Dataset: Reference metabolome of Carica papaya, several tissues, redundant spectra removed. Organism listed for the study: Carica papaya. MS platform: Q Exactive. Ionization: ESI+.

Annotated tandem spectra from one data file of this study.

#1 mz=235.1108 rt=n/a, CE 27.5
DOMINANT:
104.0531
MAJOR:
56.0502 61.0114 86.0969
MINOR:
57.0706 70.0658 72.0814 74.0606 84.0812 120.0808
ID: Ion C9H19N2O3S+, likely [M+H]+ of C9H18N2O3S; structure open. Class: Carboxylic acids and derivatives. (p = 0.99)

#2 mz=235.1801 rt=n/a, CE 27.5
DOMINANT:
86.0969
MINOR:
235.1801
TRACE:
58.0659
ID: Ion C14H23N2O+, likely [M+H]+ of C14H22N2O; structure open. (p = 0.99)

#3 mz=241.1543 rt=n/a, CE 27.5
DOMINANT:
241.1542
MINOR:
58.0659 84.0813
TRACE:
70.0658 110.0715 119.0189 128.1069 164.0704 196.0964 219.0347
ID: The ion is C12H21N2O3+. Class: Carboxylic acids and derivatives. (p = 1.00).
Chance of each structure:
- N,N-dimethyl-prolyl-proline, C[N+]1(C)CCCC1C(=O)N1CCCC1C(=O)O as [M]+, p=30%
- CN(C)CCC=CC(=O)N1CCCC1C(=O)O as [M+H]+ (in silico), p=3%
- other, p=67%

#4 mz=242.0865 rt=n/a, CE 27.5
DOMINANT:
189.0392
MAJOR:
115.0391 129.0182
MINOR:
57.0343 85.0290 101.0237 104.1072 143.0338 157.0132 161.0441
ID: Ion C7H16NO8+, likely [M+NH4]+ of C7H12O8; structure open. (p = 0.97)

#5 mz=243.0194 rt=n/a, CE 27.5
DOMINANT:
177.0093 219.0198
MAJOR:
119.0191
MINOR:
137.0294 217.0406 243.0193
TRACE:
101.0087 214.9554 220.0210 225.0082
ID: No confident match or formula.

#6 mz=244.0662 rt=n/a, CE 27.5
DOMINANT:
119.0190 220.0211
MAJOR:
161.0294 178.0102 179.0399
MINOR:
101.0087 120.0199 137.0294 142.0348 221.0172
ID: Not annotated.

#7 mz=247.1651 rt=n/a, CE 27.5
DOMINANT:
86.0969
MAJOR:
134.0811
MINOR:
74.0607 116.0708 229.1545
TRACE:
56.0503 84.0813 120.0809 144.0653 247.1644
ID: Ion C11H23N2O4+, likely [M+H]+ of C11H22N2O4; structure open. Class: Carboxylic acids and derivatives. (p = 0.99).
Chance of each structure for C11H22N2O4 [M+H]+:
- CCC(C)C(N)C(=O)NC(C(=O)OC)C(C)O (in silico), p=10%
- other, p=90%

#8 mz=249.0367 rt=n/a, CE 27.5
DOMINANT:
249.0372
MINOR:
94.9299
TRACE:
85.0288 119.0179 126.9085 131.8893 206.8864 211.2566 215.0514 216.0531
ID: Unassigned.

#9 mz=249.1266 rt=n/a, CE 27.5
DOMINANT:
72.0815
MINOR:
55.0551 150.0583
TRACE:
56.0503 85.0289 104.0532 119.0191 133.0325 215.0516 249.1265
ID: [M+H]+ of C10H20N2O3S; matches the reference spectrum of CSCCC(NC(=O)C(N)C(C)C)C(=O)O. Class: Organic acids and derivatives / Carboxylic acids and derivatives.

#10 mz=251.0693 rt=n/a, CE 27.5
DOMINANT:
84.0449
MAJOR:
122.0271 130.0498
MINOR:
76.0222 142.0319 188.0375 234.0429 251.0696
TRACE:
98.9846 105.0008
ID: Peaks explained: 130.0498 C5H8NO3+, 122.0271 C3H8NO2S+, 84.0449 C4H6NO+. Formula C8H14N2O5S, ion [M+H]+. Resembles gamma-Glutamylcysteine (NC(CCC(O)=NC(CS)C(=O)O)C(=O)O) but not peak for peak; possibly an isomer. Compound class: Carboxylic acids and derivatives.

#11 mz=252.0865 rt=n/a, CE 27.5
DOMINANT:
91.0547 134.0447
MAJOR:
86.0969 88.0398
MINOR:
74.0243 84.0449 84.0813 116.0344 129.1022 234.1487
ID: Characteristic ions: 91.0547 benzyl/tropylium. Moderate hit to Phenylacetylaspartic acid, O=C(O)CC(NC(=O)Cc1ccccc1)C(=O)O; C12H13NO5 as [M+H]+. The formula is firmer than the structure. Compound class: Organic acids and derivatives > Carboxylic acids and derivatives.

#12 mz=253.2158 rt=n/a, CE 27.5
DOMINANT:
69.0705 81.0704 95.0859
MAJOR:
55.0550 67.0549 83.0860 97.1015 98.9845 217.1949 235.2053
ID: The ion is C16H29O2+. Class: Fatty Acyls. (p = 1.00)

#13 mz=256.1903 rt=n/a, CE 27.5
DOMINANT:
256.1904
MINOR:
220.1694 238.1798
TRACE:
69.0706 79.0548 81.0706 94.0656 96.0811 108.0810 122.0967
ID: The ion is C14H26NO3+. (p = 1.00)

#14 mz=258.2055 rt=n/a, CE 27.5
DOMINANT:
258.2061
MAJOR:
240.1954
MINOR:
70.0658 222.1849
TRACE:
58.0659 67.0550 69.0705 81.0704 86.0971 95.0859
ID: Ion C14H28NO3+, likely [M+H]+ of C14H27NO3; structure open. Class: Fatty Acyls. (p = 0.99).
Chance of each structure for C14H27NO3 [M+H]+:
- CC1NC(CCCCCCCC(=O)O)CCC1O, p=46%
- other, p=54%

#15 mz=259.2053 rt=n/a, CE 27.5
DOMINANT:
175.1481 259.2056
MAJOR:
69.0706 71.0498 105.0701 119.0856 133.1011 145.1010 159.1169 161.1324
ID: The ion is C18H27O+. Class: Prenol lipids. (p = 1.00)

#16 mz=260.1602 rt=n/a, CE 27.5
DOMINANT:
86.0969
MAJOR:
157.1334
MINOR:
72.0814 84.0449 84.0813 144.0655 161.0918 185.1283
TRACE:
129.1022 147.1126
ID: Fragments: 157.1334 C8H17N2O+, 86.0969 C5H12N+. Ion C11H22N3O4+, likely [M+H]+ of C11H21N3O4; structure open. (p = 0.95)

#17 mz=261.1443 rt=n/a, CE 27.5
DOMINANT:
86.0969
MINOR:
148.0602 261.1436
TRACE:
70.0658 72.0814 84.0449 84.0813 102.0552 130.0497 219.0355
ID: C11H20N2O5, seen as [M+H]+. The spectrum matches Leu-Glu, CC(C)CC(N)C(=O)NC(CCC(=O)O)C(=O)O (MSI level 2). Stereochemistry is not determined. (Carboxylic acids and derivatives)

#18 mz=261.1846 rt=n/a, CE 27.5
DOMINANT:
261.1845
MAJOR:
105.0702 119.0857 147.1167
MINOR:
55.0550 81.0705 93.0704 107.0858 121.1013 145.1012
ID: The ion is C17H25O2+. (p = 1.00)

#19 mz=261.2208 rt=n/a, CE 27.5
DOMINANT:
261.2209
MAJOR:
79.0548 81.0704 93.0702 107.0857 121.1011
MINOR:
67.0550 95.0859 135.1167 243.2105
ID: The ion is C18H29O+. (p = 1.00)

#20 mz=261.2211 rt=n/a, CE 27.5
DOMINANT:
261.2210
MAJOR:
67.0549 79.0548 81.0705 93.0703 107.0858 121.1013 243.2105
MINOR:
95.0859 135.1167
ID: The ion is C18H29O+. (p = 1.00)

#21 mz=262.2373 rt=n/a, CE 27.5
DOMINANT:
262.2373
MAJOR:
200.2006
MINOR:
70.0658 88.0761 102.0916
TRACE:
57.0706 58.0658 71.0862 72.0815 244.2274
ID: Peaks explained: 200.2006 C12H26NO+, 88.0761 C4H10NO+, 70.0658 C4H8N+. The ion is C14H32NO3+. Class: Organonitrogen compounds. (p = 1.00)

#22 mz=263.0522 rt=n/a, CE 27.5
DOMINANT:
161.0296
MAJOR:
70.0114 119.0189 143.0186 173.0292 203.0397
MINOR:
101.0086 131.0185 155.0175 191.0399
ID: Unassigned.

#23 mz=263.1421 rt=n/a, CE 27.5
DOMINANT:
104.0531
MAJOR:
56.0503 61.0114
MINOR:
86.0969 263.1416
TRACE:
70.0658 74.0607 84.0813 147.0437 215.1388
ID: Main product ions: 104.0531 C4H10NS+, 86.0969 C5H12N+, 61.0114 C2H5S+, 56.0503 C3H6N+. Ion C11H23N2O3S+, likely [M+H]+ of C11H22N2O3S; structure open. Class: Carboxylic acids and derivatives. (p = 0.99).
Chance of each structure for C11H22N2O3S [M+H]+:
- methionylisoleucine, CCC(C)C(NC(=O)C(N)CCSC)C(=O)O, p=30%
- Met-Leu, CSCCC(N)C(=O)NC(CC(C)C)C(=O)O, p=17%
- other, p=53%

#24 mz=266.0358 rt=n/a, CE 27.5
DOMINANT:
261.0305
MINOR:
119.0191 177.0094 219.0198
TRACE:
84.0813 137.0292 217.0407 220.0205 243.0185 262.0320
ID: No annotation.

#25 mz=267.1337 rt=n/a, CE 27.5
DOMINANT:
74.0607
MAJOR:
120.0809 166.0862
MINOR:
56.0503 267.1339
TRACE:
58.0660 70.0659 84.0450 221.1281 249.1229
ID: Putatively H-Thr-Phe-OH (C13H18N2O4, [M+H]+): CC(O)C(N)C(=O)NC(Cc1ccccc1)C(=O)O. Class: Carboxylic acids and derivatives.

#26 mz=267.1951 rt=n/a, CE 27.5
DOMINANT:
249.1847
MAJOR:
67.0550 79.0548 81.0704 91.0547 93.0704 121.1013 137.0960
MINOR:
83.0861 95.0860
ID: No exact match. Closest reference: FA 18:2;O3 ([M+H-2H2O]+ 293.2111), shifted by -26.0157 (-C2H2). Ion formula C16H27O3+. Treat the relationship as a lead only.

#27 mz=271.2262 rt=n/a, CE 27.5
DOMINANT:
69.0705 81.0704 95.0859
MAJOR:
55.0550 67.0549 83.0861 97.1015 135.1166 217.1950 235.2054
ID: Fragment formulas: 95.0859 C7H11+, 81.0704 C6H9+, 69.0705 C5H9+. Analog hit: FA 16:1 | [M+H]+ | delta +15.9949 | +O. That gives C16H30O3 ([M+H]+). Reads as an extra oxygen (hydroxylated or oxidized form). The scaffold is a hypothesis.

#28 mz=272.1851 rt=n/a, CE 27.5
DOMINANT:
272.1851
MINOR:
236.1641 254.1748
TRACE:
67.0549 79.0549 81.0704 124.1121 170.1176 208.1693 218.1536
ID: Fragment formulas: 254.1748 C14H24NO3+, 236.1641 C14H22NO2+, 218.1536 C14H20NO+, 208.1693 C13H22NO+, 124.1121 C8H14N+, 67.0549 C5H7+. Ion C14H26NO4+, likely [M+H]+ of C14H25NO4; structure open. (p = 0.77)

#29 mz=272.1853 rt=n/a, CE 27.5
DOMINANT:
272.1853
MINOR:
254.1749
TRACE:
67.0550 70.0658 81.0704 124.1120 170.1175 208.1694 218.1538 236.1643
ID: Main product ions: 254.1749 C14H24NO3+, 236.1643 C14H22NO2+, 67.0550 C5H7+. Ion C14H26NO4+, likely [M+H]+ of C14H25NO4; structure open. (p = 0.77)

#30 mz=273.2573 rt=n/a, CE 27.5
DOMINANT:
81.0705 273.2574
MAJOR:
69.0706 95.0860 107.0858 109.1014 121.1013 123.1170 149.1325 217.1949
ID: The ion is C20H33+. (p = 1.00)

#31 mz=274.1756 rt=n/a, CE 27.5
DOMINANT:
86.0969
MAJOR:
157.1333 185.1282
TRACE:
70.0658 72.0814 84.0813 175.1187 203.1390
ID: Main product ions: 203.1390 C9H19N2O3+, 185.1282 C9H17N2O2+, 157.1333 C8H17N2O+, 86.0969 C5H12N+. Ion C12H24N3O4+, likely [M+H]+ of C12H23N3O4; structure open. Class: Polypeptides. (p = 0.98).
Chance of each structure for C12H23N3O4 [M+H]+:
- Ile-Ala-Ala, CCC(C)C(N)C(=O)NC(C)C(=O)NC(C)C(=O)O, p=15%
- Leu-Ala-Ala, CC(C)CC(N)C(=O)NC(C)C(=O)NC(C)C(=O)O, p=11%
- other, p=74%

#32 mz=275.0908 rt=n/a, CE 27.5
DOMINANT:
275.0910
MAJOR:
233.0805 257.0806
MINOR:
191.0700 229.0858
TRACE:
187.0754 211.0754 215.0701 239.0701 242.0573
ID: Ion C15H15O5+, likely [M+H]+ of C15H14O5; structure open. (p = 0.96).
Chance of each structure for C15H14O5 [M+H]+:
- atrochrysone, CC1(O)CC(=O)c2c(cc3cc(O)cc(O)c3c2O)C1, p=8%
- 3,6,9-trihydroxy-3,7-dimethyl-2H-benzo[f]chromen-1-one, Cc1cc(O)cc2c3c(cc(O)c12)OC(C)(O)CC3=O, p=7%
- other, p=85%

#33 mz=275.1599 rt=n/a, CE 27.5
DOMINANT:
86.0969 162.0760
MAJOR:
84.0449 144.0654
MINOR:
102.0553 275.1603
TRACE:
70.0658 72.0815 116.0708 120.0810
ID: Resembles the [M+H]+ spectrum of Leu-Glu (CC(C)CC(N)C(=O)NC(CCC(=O)O)C(=O)O, m/z 261.1445); the precursor differs by +CH2. Likely C12H22N2O5, observed as [M+H]+. Suggests one more CH2 (methylated form or homolog). The formula is firmer than the structure.

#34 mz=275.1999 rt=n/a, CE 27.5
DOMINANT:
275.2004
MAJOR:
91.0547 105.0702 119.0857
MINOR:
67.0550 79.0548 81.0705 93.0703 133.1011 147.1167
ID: Peaks explained: 133.1011 C10H13+, 119.0857 C9H11+, 105.0702 C8H9+, 91.0547 C7H7+. The ion is C18H27O2+. Class: Fatty Acyls. (p = 1.00)

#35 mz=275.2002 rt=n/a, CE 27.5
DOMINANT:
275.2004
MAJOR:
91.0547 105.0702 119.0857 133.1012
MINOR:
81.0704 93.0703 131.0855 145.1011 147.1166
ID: Fragment formulas: 133.1012 C10H13+, 119.0857 C9H11+, 105.0702 C8H9+, 91.0547 C7H7+. C18H28O3, seen as [M+H-H2O]+: FA 18:4;O. Belongs to fatty acid.

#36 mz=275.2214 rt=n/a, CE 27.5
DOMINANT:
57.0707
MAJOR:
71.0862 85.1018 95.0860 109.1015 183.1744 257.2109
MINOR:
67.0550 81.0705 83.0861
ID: Main product ions: 257.2109 C15H29O3+, 183.1744 C12H23O+, 57.0707 C4H9+. Lipid MG 12:0 (C15H30O4, [M+H]+); chains and positions are not fixed. (p = 0.92)

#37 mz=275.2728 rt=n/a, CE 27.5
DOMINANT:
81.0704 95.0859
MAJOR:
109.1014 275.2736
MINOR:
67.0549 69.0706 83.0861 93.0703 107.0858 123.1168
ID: The ion is C20H35+. (p = 1.00)

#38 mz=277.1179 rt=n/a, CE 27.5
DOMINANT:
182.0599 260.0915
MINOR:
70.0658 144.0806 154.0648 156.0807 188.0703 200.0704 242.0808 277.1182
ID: Fragment formulas: 260.0915 C14H14NO4+, 182.0599 C12H8NO+. The ion is C14H17N2O4+. (p = 1.00)
